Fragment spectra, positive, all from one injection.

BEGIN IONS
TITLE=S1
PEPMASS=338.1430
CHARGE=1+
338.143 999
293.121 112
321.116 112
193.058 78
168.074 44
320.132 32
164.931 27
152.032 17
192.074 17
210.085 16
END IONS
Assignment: Likely formula C12H21N5O5 ([M+Na]+, ion C12H21N5NaO5+). Class: Carboxylic acids and derivatives. RT 20 s.
Possible structures for C12H21N5O5 [M+Na]+ (probability): N2-Acetyl-glutaminyl-glutamamide, CC(=O)NC(CCC(N)=O)C(=O)NC(CCC(N)=O)C(N)=O (0.54); none of these (0.46)
Fragment ions: 152.032 = C5H7NNaO3+; 168.074 = C5H11N3NaO2+; 192.074 = C7H11N3NaO2+; 193.058 = C7H10N2NaO3+; 210.085 = C7H13N3NaO3+; 293.121 = C11H18N4NaO4+; 320.132 = C12H19N5NaO4+; 321.116 = C12H18N4NaO5+; 338.143 = C12H21N5NaO5+ precursor

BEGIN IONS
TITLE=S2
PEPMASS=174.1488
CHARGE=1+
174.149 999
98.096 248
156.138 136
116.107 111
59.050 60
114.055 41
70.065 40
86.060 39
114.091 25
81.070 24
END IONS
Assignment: Ion formula C9H20NO2+; adduct and structure open. RT 20 s.
Fragment ions: 59.050 = C3H7O+; 70.065 = C4H8N+; 81.070 = C6H9+; 86.060 = C4H8NO+; 98.096 = C6H12N+; 114.091 = C6H12NO+; 116.107 = C6H14NO+; 156.138 = C9H18NO+; 174.149 = C9H20NO2+ precursor

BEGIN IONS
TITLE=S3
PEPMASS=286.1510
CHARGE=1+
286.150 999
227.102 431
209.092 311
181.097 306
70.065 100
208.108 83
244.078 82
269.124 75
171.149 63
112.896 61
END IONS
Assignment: Likely formula C11H19N5O4 ([M+H]+, ion C11H20N5O4+). Class: Carboxylic acids and derivatives. RT 22 s.
Possible structures for C11H19N5O4 [M+H]+ (probability): cyclo(L-arginyl-glutamyl), N=C(N)NCCCC1NC(=O)C(CCC(=O)O)NC1=O (0.50); NC(N)=NCCCC(NC(=O)C1CCC(=O)N1)C(=O)O (0.03); none of these (0.47)
Fragment ions: 70.065 = C4H8N+; 171.149 = C9H19N2O+; 181.097 = C9H13N2O2+; 208.108 = C10H14N3O2+; 209.092 = C10H13N2O3+; 227.102 = C10H15N2O4+; 269.124 = C11H17N4O4+; 286.150 = C11H20N5O4+ precursor

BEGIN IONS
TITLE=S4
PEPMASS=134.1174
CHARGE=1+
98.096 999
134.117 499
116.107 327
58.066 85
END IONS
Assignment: Diisopropanolamine, C6H15NO2, [M+H]+, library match (level 2). SMILES OC(C)CNCC(C)O. RT 22 s.
Fragment ions: 58.066 = C3H8N+; 98.096 = C6H12N+; 116.107 = C6H14NO+; 134.117 = C6H16NO2+ precursor

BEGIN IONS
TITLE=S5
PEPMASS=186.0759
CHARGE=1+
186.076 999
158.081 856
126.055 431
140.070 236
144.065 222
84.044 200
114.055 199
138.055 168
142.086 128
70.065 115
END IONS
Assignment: Ion formula C8H12NO4+; adduct and structure open. RT 22 s.
Fragment ions: 70.065 = C4H8N+; 84.044 = C4H6NO+; 114.055 = C5H8NO2+; 126.055 = C6H8NO2+; 138.055 = C7H8NO2+; 140.070 = C7H10NO2+; 142.086 = C7H12NO2+; 144.065 = C6H10NO3+; 158.081 = C7H12NO3+; 186.076 = C8H12NO4+ precursor

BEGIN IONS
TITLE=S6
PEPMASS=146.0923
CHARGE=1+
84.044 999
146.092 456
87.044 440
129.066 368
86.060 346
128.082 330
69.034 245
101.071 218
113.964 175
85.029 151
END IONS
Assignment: Likely formula C5H11N3O2 ([M+H]+, ion C5H12N3O2+). RT 24 s.
Fragment ions: 69.034 = C4H5O+; 84.044 = C4H6NO+; 85.029 = C4H5O2+; 86.060 = C4H8NO+; 87.044 = C4H7O2+; 101.071 = C4H9N2O+; 128.082 = C5H10N3O+; 129.066 = C5H9N2O2+; 146.092 = C5H12N3O2+ precursor

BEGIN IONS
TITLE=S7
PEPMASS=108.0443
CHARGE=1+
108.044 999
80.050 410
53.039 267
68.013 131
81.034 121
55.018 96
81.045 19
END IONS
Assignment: Tentative composition C6H6NO+. RT 25 s.
Fragment ions: 53.039 = C4H5+; 55.018 = C3H3O+; 68.013 = C3H2NO+; 80.050 = C5H6N+; 81.034 = C5H5O+; 108.044 = C6H6NO+ precursor

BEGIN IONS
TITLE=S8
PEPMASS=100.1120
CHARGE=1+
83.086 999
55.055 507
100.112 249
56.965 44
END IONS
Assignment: Ion formula C6H14N+; adduct and structure open. RT 37 s.
Fragment ions: 55.055 = C4H7+; 83.086 = C6H11+; 100.112 = C6H14N+ precursor

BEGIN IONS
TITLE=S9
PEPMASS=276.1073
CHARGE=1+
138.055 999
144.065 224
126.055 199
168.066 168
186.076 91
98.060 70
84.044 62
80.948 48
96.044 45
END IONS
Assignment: Ion formula C11H18NO7+; adduct and structure open. RT 39 s.
Fragment ions: 84.044 = C4H6NO+; 96.044 = C5H6NO+; 98.060 = C5H8NO+; 126.055 = C6H8NO2+; 138.055 = C7H8NO2+; 144.065 = C6H10NO3+; 168.066 = C8H10NO3+; 186.076 = C8H12NO4+

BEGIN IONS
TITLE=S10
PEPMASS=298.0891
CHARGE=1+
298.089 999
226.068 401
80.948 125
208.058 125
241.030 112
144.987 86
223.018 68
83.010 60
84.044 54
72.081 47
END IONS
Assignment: Likely formula C11H17NO7 ([M+Na]+, ion C11H17NNaO7+). RT 41 s.
Possible structures for C11H17NO7 [M+Na]+ (probability): CC(O)=NC1C2OCC(O2)C(O)C1OC(C)C(=O)O (0.13); CC(=O)NC1C2COC(O2)C(O)C1OC(C)C(=O)O (0.04); none of these (0.83)
Fragment ions: 72.081 = C4H10N+; 83.010 = C2H4NaO2+; 84.044 = C4H6NO+; 208.058 = C8H11NNaO4+; 226.068 = C8H13NNaO5+; 298.089 = C11H17NNaO7+ precursor

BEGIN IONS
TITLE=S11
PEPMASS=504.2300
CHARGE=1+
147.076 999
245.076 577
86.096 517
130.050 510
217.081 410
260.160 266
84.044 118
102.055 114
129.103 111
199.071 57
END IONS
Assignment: Likely formula C20H33N5O10 ([M+H]+, ion C20H34N5O10+). Class: Polypeptides. RT 49 s.
Possible structures for C20H33N5O10 [M+H]+ (probability): CC(C)CC(NC(=O)C(CCC(=O)O)NC(=O)C(N)CC(=O)O)C(=O)NC(CCC(N)=O)C(=O)O (in silico) (0.11); CCC(C)C(NC(=O)C(CCC(=O)O)NC(=O)C(N)CC(=O)O)C(=O)NC(CCC(N)=O)C(=O)O (in silico) (0.03); none of these (0.86)
Fragment ions: 84.044 = C4H6NO+; 86.096 = C5H12N+; 102.055 = C4H8NO2+; 129.103 = C6H13N2O+; 130.050 = C5H8NO3+; 147.076 = C5H11N2O3+; 199.071 = C8H11N2O4+; 217.081 = C8H13N2O5+; 245.076 = C9H13N2O6+; 260.160 = C11H22N3O4+

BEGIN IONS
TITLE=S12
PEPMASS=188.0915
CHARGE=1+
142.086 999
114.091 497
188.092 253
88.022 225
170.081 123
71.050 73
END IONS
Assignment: Likely formula C8H13NO4 ([M+H]+, ion C8H14NO4+). Class: Carboxylic acids and derivatives. RT 59 s.
Fragment ions: 71.050 = C4H7O+; 114.091 = C6H12NO+; 142.086 = C7H12NO2+; 170.081 = C8H12NO3+; 188.092 = C8H14NO4+ precursor

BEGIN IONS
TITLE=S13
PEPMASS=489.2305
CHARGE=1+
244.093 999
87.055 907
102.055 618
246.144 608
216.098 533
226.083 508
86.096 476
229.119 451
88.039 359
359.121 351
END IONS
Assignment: Likely formula C19H32N6O9 ([M+H]+, ion C19H33N6O9+). Class: Polypeptides. RT 72 s.
Possible structures for C19H32N6O9 [M+H]+ (probability): CCC(C)C(NC(=O)C(CC(N)=O)NC(=O)C(CCC(=O)O)NC(=O)C(N)CC(N)=O)C(=O)O (0.10); CC(C)CC(NC(=O)C(CC(N)=O)NC(=O)C(CCC(=O)O)NC(=O)C(N)CC(N)=O)C(=O)O (in silico) (0.08); none of these (0.82)
Fragment ions: 86.096 = C5H12N+; 87.055 = C3H7N2O+; 88.039 = C3H6NO2+; 102.055 = C4H8NO2+; 216.098 = C8H14N3O4+; 226.083 = C9H12N3O4+; 244.093 = C9H14N3O5+; 246.144 = C10H20N3O4+; 359.121 = C13H19N4O8+

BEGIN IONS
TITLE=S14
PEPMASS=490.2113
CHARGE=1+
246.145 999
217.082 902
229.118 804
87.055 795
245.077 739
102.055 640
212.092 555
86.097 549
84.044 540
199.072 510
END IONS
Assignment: Likely formula C19H31N5O10 ([M+H]+, ion C19H32N5O10+). Class: Polypeptides. RT 92 s.
Fragment ions: 84.044 = C4H6NO+; 86.097 = C5H12N+; 87.055 = C3H7N2O+; 102.055 = C4H8NO2+; 199.072 = C8H11N2O4+; 217.082 = C8H13N2O5+; 229.118 = C10H17N2O4+; 245.077 = C9H13N2O6+; 246.145 = C10H20N3O4+

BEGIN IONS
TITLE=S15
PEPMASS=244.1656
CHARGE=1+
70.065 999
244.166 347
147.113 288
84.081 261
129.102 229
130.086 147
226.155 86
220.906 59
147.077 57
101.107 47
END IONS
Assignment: Likely formula C11H21N3O3 ([M+H]+, ion C11H22N3O3+). Class: Carboxylic acids and derivatives. RT 100 s.
Possible structures for C11H21N3O3 [M+H]+ (probability): Lysylproline, NCCCCC(N)C(=O)N1CCCC1C(=O)O (0.08); prolyllysine, NCCCCC(NC(=O)C1CCCN1)C(=O)O (0.08); none of these (0.84)
Fragment ions: 70.065 = C4H8N+; 84.081 = C5H10N+; 101.107 = C5H13N2+; 129.102 = C6H13N2O+; 130.086 = C6H12NO2+; 147.077 = C5H11N2O3+; 147.113 = C6H15N2O2+; 226.155 = C11H20N3O2+; 244.166 = C11H22N3O3+ precursor

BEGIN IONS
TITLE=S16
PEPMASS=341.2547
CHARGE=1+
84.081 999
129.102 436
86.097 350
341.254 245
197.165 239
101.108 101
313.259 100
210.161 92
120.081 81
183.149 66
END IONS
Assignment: Ion formula C17H33N4O3+; adduct and structure open. Class: Carboxylic acids and derivatives. RT 170 s.
Fragment ions: 84.081 = C5H10N+; 86.097 = C5H12N+; 101.108 = C5H13N2+; 120.081 = C8H10N+; 129.102 = C6H13N2O+; 183.149 = C10H19N2O+; 197.165 = C11H21N2O+; 313.259 = C16H33N4O2+; 341.254 = C17H33N4O3+ precursor

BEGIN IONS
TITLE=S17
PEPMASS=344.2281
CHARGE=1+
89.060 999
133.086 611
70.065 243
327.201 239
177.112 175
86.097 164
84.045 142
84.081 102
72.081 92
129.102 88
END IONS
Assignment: Ion formula C14H34NO8+; adduct and structure open. Class: Organooxygen compounds. RT 213 s.
Fragment ions: 89.060 = C4H9O2+; 133.086 = C6H13O3+; 177.112 = C8H17O4+; 327.201 = C14H31O8+

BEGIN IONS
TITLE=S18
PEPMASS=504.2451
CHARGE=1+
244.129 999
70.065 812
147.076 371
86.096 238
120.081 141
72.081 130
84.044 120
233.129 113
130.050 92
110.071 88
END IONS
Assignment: Ion formula C24H34N5O7+; adduct and structure open. RT 217 s.
Fragment ions: 70.065 = C4H8N+; 72.081 = C4H10N+; 84.044 = C4H6NO+; 86.096 = C5H12N+; 110.071 = C5H8N3+; 120.081 = C8H10N+; 130.050 = C5H8NO3+; 147.076 = C5H11N2O3+; 233.129 = C13H17N2O2+; 244.129 = C10H18N3O4+

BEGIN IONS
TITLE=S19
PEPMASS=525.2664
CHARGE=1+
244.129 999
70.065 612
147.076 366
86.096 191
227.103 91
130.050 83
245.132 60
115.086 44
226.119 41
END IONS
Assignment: Ion formula C23H37N6O8+; adduct and structure open. RT 219 s.
Fragment ions: 70.065 = C4H8N+; 86.096 = C5H12N+; 115.086 = C5H11N2O+; 130.050 = C5H8NO3+; 147.076 = C5H11N2O3+; 226.119 = C10H16N3O3+; 227.103 = C10H15N2O4+; 244.129 = C10H18N3O4+

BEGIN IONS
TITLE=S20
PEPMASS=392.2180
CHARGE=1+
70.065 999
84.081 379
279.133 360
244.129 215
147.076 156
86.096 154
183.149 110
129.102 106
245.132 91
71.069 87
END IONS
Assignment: Likely formula C20H29N3O5 ([M+H]+, ion C20H30N3O5+). Class: Carboxylic acids and derivatives. RT 219 s.
Fragment ions: 70.065 = C4H8N+; 84.081 = C5H10N+; 86.096 = C5H12N+; 129.102 = C6H13N2O+; 147.076 = C5H11N2O3+; 183.149 = C10H19N2O+; 244.129 = C10H18N3O4+; 279.133 = C14H19N2O4+

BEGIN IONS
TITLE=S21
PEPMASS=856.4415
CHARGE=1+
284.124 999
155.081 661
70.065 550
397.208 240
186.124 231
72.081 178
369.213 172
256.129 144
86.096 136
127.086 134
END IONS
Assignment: Likely formula C37H61N9O14 ([M+H]+, ion C37H62N9O14+). Class: Carboxylic acids and derivatives. RT 232 s.
Fragment ions: 70.065 = C4H8N+; 72.081 = C4H10N+; 86.096 = C5H12N+; 127.086 = C6H11N2O+; 155.081 = C7H11N2O2+; 186.124 = C8H16N3O2+; 256.129 = C11H18N3O4+; 284.124 = C12H18N3O5+

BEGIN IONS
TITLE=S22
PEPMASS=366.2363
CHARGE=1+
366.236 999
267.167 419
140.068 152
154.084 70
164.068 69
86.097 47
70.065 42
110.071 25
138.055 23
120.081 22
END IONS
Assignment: Likely formula C17H33N3O4 ([M+Na]+, ion C17H33N3NaO4+). RT 233 s.
Fragment ions: 70.065 = C4H8N+; 86.097 = C5H12N+; 110.071 = C5H8N3+; 120.081 = C8H10N+; 138.055 = C7H8NO2+; 140.068 = C5H11NNaO2+; 154.084 = C6H13NNaO2+; 164.068 = C7H11NNaO2+; 267.167 = C12H24N2NaO3+; 366.236 = C17H33N3NaO4+ precursor

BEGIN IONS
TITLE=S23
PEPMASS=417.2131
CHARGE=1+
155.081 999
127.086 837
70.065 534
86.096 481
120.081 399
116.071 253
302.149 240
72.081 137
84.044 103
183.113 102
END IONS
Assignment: Likely formula C21H28N4O5 ([M+H]+, ion C21H29N4O5+). Class: Polypeptides. RT 236 s.
Possible structures for C21H28N4O5 [M+H]+ (probability): NCC(=O)N1CCCC1C(=O)NC(Cc1ccccc1)C(=O)N1CCCC1C(=O)O (in silico) (0.21); none of these (0.79)
Fragment ions: 70.065 = C4H8N+; 72.081 = C4H10N+; 84.044 = C4H6NO+; 86.096 = C5H12N+; 116.071 = C5H10NO2+; 120.081 = C8H10N+; 127.086 = C6H11N2O+; 155.081 = C7H11N2O2+; 183.113 = C9H15N2O2+; 302.149 = C16H20N3O3+

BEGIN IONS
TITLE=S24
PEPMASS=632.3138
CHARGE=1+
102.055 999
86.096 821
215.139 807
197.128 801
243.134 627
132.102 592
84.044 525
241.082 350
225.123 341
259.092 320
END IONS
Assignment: Likely formula C27H45N5O12 ([M+H]+, ion C27H46N5O12+). Class: Carboxylic acids and derivatives. RT 237 s.
Fragment ions: 84.044 = C4H6NO+; 86.096 = C5H12N+; 102.055 = C4H8NO2+; 132.102 = C6H14NO2+; 197.128 = C10H17N2O2+; 215.139 = C10H19N2O3+; 225.123 = C11H17N2O3+; 241.082 = C10H13N2O5+; 243.134 = C11H19N2O4+; 259.092 = C10H15N2O6+

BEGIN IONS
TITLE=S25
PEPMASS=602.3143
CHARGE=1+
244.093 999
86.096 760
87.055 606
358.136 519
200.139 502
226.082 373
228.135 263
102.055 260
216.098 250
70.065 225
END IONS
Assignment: Likely formula C25H43N7O10 ([M+H]+, ion C25H44N7O10+). RT 238 s.
Fragment ions: 70.065 = C4H8N+; 86.096 = C5H12N+; 87.055 = C3H7N2O+; 102.055 = C4H8NO2+; 200.139 = C9H18N3O2+; 216.098 = C8H14N3O4+; 226.082 = C9H12N3O4+; 228.135 = C10H18N3O3+; 244.093 = C9H14N3O5+; 358.136 = C13H20N5O7+

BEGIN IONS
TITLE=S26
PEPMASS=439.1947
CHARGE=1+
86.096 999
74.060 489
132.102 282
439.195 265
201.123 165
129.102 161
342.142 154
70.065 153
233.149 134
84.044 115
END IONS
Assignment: Likely formula C21H28N4O5 ([M+Na]+, ion C21H28N4NaO5+). Another ion of the same compound would help confirm this. RT 239 s.
Fragment ions: 70.065 = C4H8N+; 74.060 = C3H8NO+; 84.044 = C4H6NO+; 86.096 = C5H12N+; 129.102 = C6H13N2O+; 132.102 = C6H14NO2+; 201.123 = C9H17N2O3+; 233.149 = C10H21N2O4+; 342.142 = C16H21N3NaO4+; 439.195 = C21H28N4NaO5+ precursor

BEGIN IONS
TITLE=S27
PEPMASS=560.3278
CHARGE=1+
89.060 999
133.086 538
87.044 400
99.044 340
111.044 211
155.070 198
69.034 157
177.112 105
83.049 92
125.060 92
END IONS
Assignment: Likely formula C24H46O13 ([M+NH4]+, ion C24H50NO13+). RT 242 s.
Fragment ions: 69.034 = C4H5O+; 83.049 = C5H7O+; 87.044 = C4H7O2+; 89.060 = C4H9O2+; 99.044 = C5H7O2+; 111.044 = C6H7O2+; 125.060 = C7H9O2+; 133.086 = C6H13O3+; 155.070 = C8H11O3+; 177.112 = C8H17O4+

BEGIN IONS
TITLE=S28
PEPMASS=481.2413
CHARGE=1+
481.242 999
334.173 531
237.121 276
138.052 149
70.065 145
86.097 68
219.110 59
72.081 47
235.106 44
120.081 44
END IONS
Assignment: Likely formula C24H34N4O5 ([M+Na]+, ion C24H34N4NaO5+). Class: Polypeptides. RT 245 s.
Possible structures for C24H34N4O5 [M+Na]+ (probability): CC(C)C(N)C(=O)N1CCCC1C(=O)N1CCCC1C(=O)NC(Cc1ccccc1)C(=O)O (in silico) (0.22); none of these (0.78)
Fragment ions: 70.065 = C4H8N+; 72.081 = C4H10N+; 86.097 = C5H12N+; 120.081 = C8H10N+; 138.052 = C5H9NNaO2+; 219.110 = C10H16N2NaO2+; 235.106 = C10H16N2NaO3+; 237.121 = C10H18N2NaO3+; 334.173 = C15H25N3NaO4+; 481.242 = C24H34N4NaO5+ precursor

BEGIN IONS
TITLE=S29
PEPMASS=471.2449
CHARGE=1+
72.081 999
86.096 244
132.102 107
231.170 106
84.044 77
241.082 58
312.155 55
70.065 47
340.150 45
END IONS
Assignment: Ion formula C21H35N4O8+; adduct and structure open. RT 246 s.
Fragment ions: 70.065 = C4H8N+; 72.081 = C4H10N+; 84.044 = C4H6NO+; 86.096 = C5H12N+; 132.102 = C6H14NO2+; 231.170 = C11H23N2O3+; 241.082 = C10H13N2O5+; 312.155 = C14H22N3O5+; 340.150 = C15H22N3O6+

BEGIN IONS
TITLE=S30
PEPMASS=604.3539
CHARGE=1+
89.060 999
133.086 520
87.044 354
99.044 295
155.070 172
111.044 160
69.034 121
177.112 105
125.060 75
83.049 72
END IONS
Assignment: Likely formula C26H50O14 ([M+NH4]+, ion C26H54NO14+). RT 248 s.
Fragment ions: 69.034 = C4H5O+; 83.049 = C5H7O+; 87.044 = C4H7O2+; 89.060 = C4H9O2+; 99.044 = C5H7O2+; 111.044 = C6H7O2+; 125.060 = C7H9O2+; 133.086 = C6H13O3+; 155.070 = C8H11O3+; 177.112 = C8H17O4+

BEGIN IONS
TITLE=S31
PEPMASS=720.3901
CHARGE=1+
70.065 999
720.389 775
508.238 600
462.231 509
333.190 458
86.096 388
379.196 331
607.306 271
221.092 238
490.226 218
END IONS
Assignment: Likely formula C32H55N7O10 ([M+Na]+, ion C32H55N7NaO10+). RT 249 s.
Fragment ions: 70.065 = C4H8N+; 86.096 = C5H12N+; 221.092 = C11H13N2O3+; 720.389 = C32H55N7NaO10+ precursor

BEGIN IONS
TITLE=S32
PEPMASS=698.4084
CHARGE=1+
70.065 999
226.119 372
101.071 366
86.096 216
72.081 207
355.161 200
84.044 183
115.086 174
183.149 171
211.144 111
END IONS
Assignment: Likely formula C32H55N7O10 ([M+H]+, ion C32H56N7O10+). RT 249 s.
Fragment ions: 70.065 = C4H8N+; 72.081 = C4H10N+; 84.044 = C4H6NO+; 86.096 = C5H12N+; 101.071 = C4H9N2O+; 115.086 = C5H11N2O+; 183.149 = C10H19N2O+; 211.144 = C11H19N2O2+; 226.119 = C10H16N3O3+

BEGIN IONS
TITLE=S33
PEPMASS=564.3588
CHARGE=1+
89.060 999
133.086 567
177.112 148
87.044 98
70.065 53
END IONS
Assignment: Ion formula C24H54NO13+; adduct and structure open. RT 250 s.
Fragment ions: 87.044 = C4H7O2+; 89.060 = C4H9O2+; 133.086 = C6H13O3+; 177.112 = C8H17O4+

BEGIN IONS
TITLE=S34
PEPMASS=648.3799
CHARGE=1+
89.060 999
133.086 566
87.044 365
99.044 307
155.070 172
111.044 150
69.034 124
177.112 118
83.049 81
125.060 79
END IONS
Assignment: Likely formula C28H54O15 ([M+NH4]+, ion C28H58NO15+). RT 253 s.
Possible structures for C28H54O15 [M+NH4]+ (probability): OCCOCCOCCOCCOCCOCCOC1COC2C(OCCOCCOCCOCCOCCO)COC12 (in silico) (0.14); none of these (0.86)
Fragment ions: 69.034 = C4H5O+; 83.049 = C5H7O+; 87.044 = C4H7O2+; 89.060 = C4H9O2+; 99.044 = C5H7O2+; 111.044 = C6H7O2+; 125.060 = C7H9O2+; 133.086 = C6H13O3+; 155.070 = C8H11O3+; 177.112 = C8H17O4+

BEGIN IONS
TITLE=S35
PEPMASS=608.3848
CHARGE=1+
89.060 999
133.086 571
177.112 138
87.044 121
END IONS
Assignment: Level 3: C26H54O14 | [M+NH4]+ | HO-PEG13-OH or isomer | C(COCCOCCOCCOCCO)OCCOCCOCCOCCOCCOCCOCCOCCO. RT 254 s.
Fragment ions: 87.044 = C4H7O2+; 89.060 = C4H9O2+; 133.086 = C6H13O3+; 177.112 = C8H17O4+

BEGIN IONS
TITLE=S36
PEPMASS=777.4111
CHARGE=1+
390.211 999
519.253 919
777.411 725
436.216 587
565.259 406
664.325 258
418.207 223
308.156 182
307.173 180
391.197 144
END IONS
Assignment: Likely formula C34H58N8O11 ([M+Na]+, ion C34H58N8NaO11+). RT 256 s.
Fragment ions: 308.156 = C10H22N5O6+; 664.325 = C28H47N7NaO10+; 777.411 = C34H58N8NaO11+ precursor

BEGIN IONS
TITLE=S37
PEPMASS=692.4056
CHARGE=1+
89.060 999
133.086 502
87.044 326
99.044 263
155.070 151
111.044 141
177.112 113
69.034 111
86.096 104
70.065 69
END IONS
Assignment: Likely formula C30H58O16 ([M+NH4]+, ion C30H62NO16+). RT 257 s.
Fragment ions: 69.034 = C4H5O+; 87.044 = C4H7O2+; 89.060 = C4H9O2+; 99.044 = C5H7O2+; 111.044 = C6H7O2+; 133.086 = C6H13O3+; 155.070 = C8H11O3+; 177.112 = C8H17O4+

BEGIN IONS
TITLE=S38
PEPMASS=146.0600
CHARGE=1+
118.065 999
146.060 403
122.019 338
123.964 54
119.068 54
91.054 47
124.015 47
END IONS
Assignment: Ion formula C9H8NO+; adduct and structure open. Class: Indoles and derivatives. RT 260 s.
Fragment ions: 91.054 = C7H7+; 118.065 = C8H8N+; 146.060 = C9H8NO+ precursor

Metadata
Source given for the study: food fermentation metagenome
MS platform: Q Exactive
Preparation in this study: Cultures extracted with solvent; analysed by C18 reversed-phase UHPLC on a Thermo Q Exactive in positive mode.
Run details: method: C18 RP-UHPLC positive, Q Exactive; treatment: monoculture
Title: cheese cultures - Jan 2018
Repository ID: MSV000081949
